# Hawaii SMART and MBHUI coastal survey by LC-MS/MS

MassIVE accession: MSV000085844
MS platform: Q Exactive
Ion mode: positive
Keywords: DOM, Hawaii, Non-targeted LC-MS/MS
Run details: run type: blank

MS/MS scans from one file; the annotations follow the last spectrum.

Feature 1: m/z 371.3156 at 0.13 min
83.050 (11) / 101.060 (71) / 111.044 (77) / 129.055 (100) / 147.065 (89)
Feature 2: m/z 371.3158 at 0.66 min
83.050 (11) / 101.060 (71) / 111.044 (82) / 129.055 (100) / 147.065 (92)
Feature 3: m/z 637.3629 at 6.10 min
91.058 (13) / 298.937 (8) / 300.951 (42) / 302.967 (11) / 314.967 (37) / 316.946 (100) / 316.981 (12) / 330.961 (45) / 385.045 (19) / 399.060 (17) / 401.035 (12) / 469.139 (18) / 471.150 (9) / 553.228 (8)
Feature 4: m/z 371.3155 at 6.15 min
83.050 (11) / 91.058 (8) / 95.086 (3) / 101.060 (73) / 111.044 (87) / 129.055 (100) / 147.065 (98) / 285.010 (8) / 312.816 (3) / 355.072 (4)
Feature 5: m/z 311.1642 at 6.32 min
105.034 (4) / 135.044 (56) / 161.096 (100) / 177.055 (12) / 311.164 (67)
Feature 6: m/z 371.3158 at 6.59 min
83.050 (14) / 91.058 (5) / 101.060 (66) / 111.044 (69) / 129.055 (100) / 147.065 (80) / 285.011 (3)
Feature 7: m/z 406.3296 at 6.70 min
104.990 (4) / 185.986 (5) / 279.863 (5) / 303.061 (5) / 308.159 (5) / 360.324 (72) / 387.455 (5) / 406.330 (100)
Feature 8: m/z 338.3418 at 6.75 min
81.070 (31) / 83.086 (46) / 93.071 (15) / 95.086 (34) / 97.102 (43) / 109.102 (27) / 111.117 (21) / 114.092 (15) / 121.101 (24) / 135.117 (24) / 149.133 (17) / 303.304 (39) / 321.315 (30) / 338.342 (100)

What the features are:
1 (371.3156): C22H43O4+; most likely C22H42O4 as [M+H]+. No structure assigned. Likely class: Fatty Acyls. Confidence 0.99.
Chance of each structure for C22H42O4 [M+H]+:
  Di(2-ethylhexyl) adipate, CCCCC(CC)COC(=O)CCCCC(=O)OCC(CC)CCCC 30%
  bis(2,2,4-trimethylpentyl) hexanedioate, CC(C)CC(C)(C)COC(=O)CCCCC(=O)OCC(C)(C)CC(C)C 5%
  Dioctyl adipate, CCCCCCCCOC(=O)CCCCC(=O)OCCCCCCCC 4%
  none of these 61%
Fragment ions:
  m/z 147.065 C6H11O4+
  m/z 129.055 C6H9O3+
  m/z 111.044 C6H7O2+
  m/z 101.060 C5H9O2+
  m/z 83.050 C5H7O+
2 (371.3158): C22H43O4+; most likely C22H42O4 as [M+H]+. No structure assigned. Likely class: Fatty Acyls.
Chance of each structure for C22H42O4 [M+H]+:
  Di(2-ethylhexyl) adipate, CCCCC(CC)COC(=O)CCCCC(=O)OCC(CC)CCCC 30%
  bis(2,2,4-trimethylpentyl) hexanedioate, CC(C)CC(C)(C)COC(=O)CCCCC(=O)OCC(C)(C)CC(C)C 5%
  Dioctyl adipate, CCCCCCCCOC(=O)CCCCC(=O)OCCCCCCCC 4%
  none of these 61%
Fragment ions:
  m/z 147.065 C6H11O4+
  m/z 129.055 C6H9O3+
  m/z 111.044 C6H7O2+
  m/z 101.060 C5H9O2+
  m/z 83.050 C5H7O+
3 (637.3629): No confident match or formula.
4 (371.3155): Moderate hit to Di(2-ethylhexyl) adipate, CCCCC(CC)COC(=O)CCCCC(=O)OCC(CC)CCCC; C22H42O4 as [M+H]+. The formula is firmer than the structure. Compound class: Lipids and lipid-like molecules > Fatty Acyls.
Fragment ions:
  m/z 147.065 C6H11O4+
  m/z 129.055 C6H9O3+
  m/z 111.044 C6H7O2+
  m/z 101.060 C5H9O2+
  m/z 83.050 C5H7O+
5 (311.1642): C20H22O3, seen as [M+H]+. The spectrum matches Avobenzone, COc1ccc(C(=O)CC(=O)c2ccc(C(C)(C)C)cc2)cc1 (MSI level 2). Compound class: Linear 1,3-diarylpropanoids.
Fragment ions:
  m/z 311.164 C20H23O3+ precursor
  m/z 177.055 C10H9O3+
  m/z 161.096 C11H13O+
  m/z 135.044 C8H7O2+ methylenedioxybenzyl or methoxybenzoyl
  m/z 105.034 C7H5O+ benzoyl
6 (371.3158): Tentative: Di(2-ethylhexyl) adipate (C22H42O4, [M+H]+), CCCCC(CC)COC(=O)CCCCC(=O)OCC(CC)CCCC, or a close isomer. (Lipids and lipid-like molecules > Fatty Acyls).
Fragment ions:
  m/z 147.065 C6H11O4+
  m/z 129.055 C6H9O3+
  m/z 111.044 C6H7O2+
  m/z 101.060 C5H9O2+
  m/z 83.050 C5H7O+
7 (406.3296): C23H45NNaO3+; most likely C23H45NO3 as [M+Na]+. No structure assigned. This ion alone may not settle the call.
Fragment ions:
  m/z 406.330 C23H45NNaO3+ precursor
  m/z 360.324 C22H43NNaO+ (loss of CH2O2)
8 (338.3418): The ion is C22H44NO+. Likely class: Fatty Acyls.
Fragment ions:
  m/z 338.342 C22H44NO+ precursor
  m/z 149.133 C11H17+
  m/z 135.117 C10H15+
  m/z 121.101 C9H13+
  m/z 114.092 C6H12NO+
  m/z 111.117 C8H15+
  m/z 109.102 C8H13+
  m/z 97.102 C7H13+
  m/z 95.086 C7H11+
  m/z 93.071 C7H9+
  m/z 83.086 C6H11+
  m/z 81.070 C6H9+
